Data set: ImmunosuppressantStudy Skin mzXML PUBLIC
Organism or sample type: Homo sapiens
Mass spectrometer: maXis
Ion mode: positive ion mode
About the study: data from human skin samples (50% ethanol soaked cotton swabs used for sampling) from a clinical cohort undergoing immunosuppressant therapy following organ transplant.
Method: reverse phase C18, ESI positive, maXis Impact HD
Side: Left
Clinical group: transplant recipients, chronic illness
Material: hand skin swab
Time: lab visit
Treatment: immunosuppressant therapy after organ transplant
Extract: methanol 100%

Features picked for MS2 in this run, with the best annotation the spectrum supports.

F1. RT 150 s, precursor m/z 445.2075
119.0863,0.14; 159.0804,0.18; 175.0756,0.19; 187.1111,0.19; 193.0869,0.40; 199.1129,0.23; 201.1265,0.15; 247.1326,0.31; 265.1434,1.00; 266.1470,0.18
[M+H]+ of C21H32O10; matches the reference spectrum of CC(C=CC1(O)C2(C)COC1(C)CC(OC1OC(CO)C(O)C(O)C1O)C2)=CC(=O)O. Stereochemistry is not determined. (Lipids and lipid-like molecules > Prenol lipids).
Annotated peaks: 119.0863: C9H11+; 159.0804: C11H11O+; 175.0756: C11H11O2+; 187.1111: C13H15O+; 193.0869: C11H13O3+; 199.1129: C14H15O+; 201.1265: C14H17O+; 247.1326: C15H19O3+; 265.1434: C15H21O4+

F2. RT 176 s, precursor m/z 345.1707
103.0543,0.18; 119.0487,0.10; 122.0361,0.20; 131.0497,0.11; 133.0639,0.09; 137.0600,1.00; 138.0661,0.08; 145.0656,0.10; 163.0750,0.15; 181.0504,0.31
Ion formula C20H25O5+; adduct and structure open.
Candidates, with the chance of each: 23% Secoisolariciresinol, COc1cc(CC(CO)C(CO)Cc2ccc(O)c(OC)c2)ccc1O as [M+H-H2O]+; 13% 3,4-Divanillyltetrahydrofuran, COc1cc(CC2COCC2Cc2ccc(O)c(OC)c2)ccc1O as [M+H]+; 7% C=CCC1CC2(C(C)Cc3ccc(OC)c(O)c3)OCOC2=CC1=O as [M+H]+; 3% C=CCC1CC2(C(C)Cc3ccc(O)c(OC)c3)OCOC2=CC1=O as [M+H]+ (in silico); 3% C=CCC12CC(OC)C(=O)C=C1OC(c1ccc(O)c(OC)c1)C2C as [M+H]+ (in silico); 51% none of these
Annotated peaks: 103.0543: C8H7+; 119.0487: C8H7O+; 122.0361: C7H6O2+•; 131.0497: C9H7O+; 133.0639: C9H9O+; 137.0600: C8H9O2+; 145.0656: C10H9O+; 163.0750: C10H11O2+; 181.0504: C9H9O4+

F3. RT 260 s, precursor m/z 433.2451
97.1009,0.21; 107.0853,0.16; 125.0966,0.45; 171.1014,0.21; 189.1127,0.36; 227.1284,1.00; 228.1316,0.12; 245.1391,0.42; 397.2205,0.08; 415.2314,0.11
Best ion formula, uncertain: C21H37O9+.
Annotated peaks: 97.1009: C7H13+; 107.0853: C8H11+; 125.0966: C8H13O+; 171.1014: C9H15O3+; 189.1127: C9H17O4+; 227.1284: C12H19O4+; 245.1391: C12H21O5+; 397.2205: C21H33O7+ (2 H2O lost); 415.2314: C21H35O8+ (H2O lost)

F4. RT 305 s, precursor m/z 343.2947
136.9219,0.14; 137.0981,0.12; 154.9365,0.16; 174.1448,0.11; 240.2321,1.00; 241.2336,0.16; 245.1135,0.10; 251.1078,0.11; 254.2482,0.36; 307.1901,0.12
Ion formula C19H39N2O3+; adduct and structure open. Likely class: Carboxylic acids and derivatives.
Annotated peaks: 240.2321: C15H30NO+; 254.2482: C16H32NO+ (C3H7NO2 lost)

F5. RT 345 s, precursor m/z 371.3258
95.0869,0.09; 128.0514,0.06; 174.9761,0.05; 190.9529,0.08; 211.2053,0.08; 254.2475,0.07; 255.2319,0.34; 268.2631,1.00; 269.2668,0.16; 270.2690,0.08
Ion formula C21H43N2O3+; adduct and structure open.
Annotated peaks: 211.2053: C14H27O+; 254.2475: C16H32NO+; 255.2319: C16H31O2+; 268.2631: C17H34NO+

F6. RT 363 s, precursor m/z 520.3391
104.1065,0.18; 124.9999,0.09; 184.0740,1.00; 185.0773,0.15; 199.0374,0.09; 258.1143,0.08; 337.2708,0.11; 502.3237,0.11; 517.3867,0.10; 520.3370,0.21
Level 3: LPC 18:2 | C26H50NO7P | [M+H]+. Double-bond position and branching are not determined.
Annotated peaks: 104.1065: C5H14NO+; 124.9999: C2H6O4P+; 184.0740: C5H15NO4P+; 199.0374: C5H12O6P+; 520.3370: C26H51NO7P+ (precursor)

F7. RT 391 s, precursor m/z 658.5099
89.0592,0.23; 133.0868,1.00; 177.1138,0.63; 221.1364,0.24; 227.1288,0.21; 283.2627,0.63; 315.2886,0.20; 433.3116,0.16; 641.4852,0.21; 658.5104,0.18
Ion formula C33H72NO11+; adduct and structure open.
Annotated peaks: 89.0592: C4H9O2+; 133.0868: C6H13O3+; 177.1138: C11H15NO+•; 227.1288: C12H19O4+; 315.2886: C19H39O3+; 641.4852: C33H69O11+ (NH3 lost); 658.5104: C33H72NO11+ (precursor)

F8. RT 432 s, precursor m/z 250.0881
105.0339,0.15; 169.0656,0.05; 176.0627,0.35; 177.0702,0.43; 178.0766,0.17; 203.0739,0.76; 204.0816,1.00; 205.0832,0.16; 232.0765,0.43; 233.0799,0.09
Best structure, with high confidence: 2-Cyano-3,3-diphenylacrylic acid, N#CC(C(=O)O)=C(c1ccccc1)c1ccccc1 (C16H11NO2, [M+H]+). Likely class: Benzene and substituted derivatives.
Candidates for C16H11NO2 [M+H]+, with the chance of each: 90% 2-Cyano-3,3-diphenylacrylic acid, N#CC(C(=O)O)=C(c1ccccc1)c1ccccc1; 10% none of these
Annotated peaks: 105.0339: C7H5O+; 169.0656: C12H9O+ (C4H3NO lost); 176.0627: C14H8+•; 177.0702: C14H9+ (C2H3NO2 lost); 203.0739: C15H9N+•; 204.0816: C15H10N+ (CH2O2 lost); 232.0765: C16H10NO+ (H2O lost)

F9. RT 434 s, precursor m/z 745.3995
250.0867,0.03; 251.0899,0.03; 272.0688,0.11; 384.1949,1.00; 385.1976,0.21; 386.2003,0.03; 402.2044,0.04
Ion formula C48H54N2NaO4+; adduct and structure open. Likely class: Benzene and substituted derivatives.
Annotated peaks: 272.0688: C16H11NNaO2+

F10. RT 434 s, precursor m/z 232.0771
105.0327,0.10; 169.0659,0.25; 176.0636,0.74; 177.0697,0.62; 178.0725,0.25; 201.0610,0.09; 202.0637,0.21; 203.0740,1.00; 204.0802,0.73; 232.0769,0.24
Ion formula C16H10NO+; adduct and structure open. Possibly formed in the source.
Annotated peaks: 105.0327: C7H5O+; 177.0697: C14H9+ (C2HNO lost); 203.0740: C15H9N+•; 204.0802: C15H10N+ (CO lost); 232.0769: C16H10NO+ (precursor)

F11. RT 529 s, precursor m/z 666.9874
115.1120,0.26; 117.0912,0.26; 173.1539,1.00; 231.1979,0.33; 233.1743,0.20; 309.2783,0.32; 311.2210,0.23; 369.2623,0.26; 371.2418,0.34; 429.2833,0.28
Unknown.

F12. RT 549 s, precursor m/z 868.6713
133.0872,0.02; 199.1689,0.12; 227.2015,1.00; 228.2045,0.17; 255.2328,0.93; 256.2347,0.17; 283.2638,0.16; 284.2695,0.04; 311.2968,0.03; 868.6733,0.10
Ion C46H94NO13+, likely [M+NH4]+ of C46H90O13; structure open. Likely class: Glycerolipids.
Candidates for C46H90O13 [M+NH4]+, with the chance of each: 22% CCCCCCCCCCCCCC(=O)OCCOCCOCCOCCOCCOCCOCCOCCOCCOCCOC(=O)CCCCCCCCCCC (in silico); 78% none of these
Annotated peaks: 199.1689: C12H23O2+; 227.2015: C14H27O2+; 255.2328: C16H31O2+
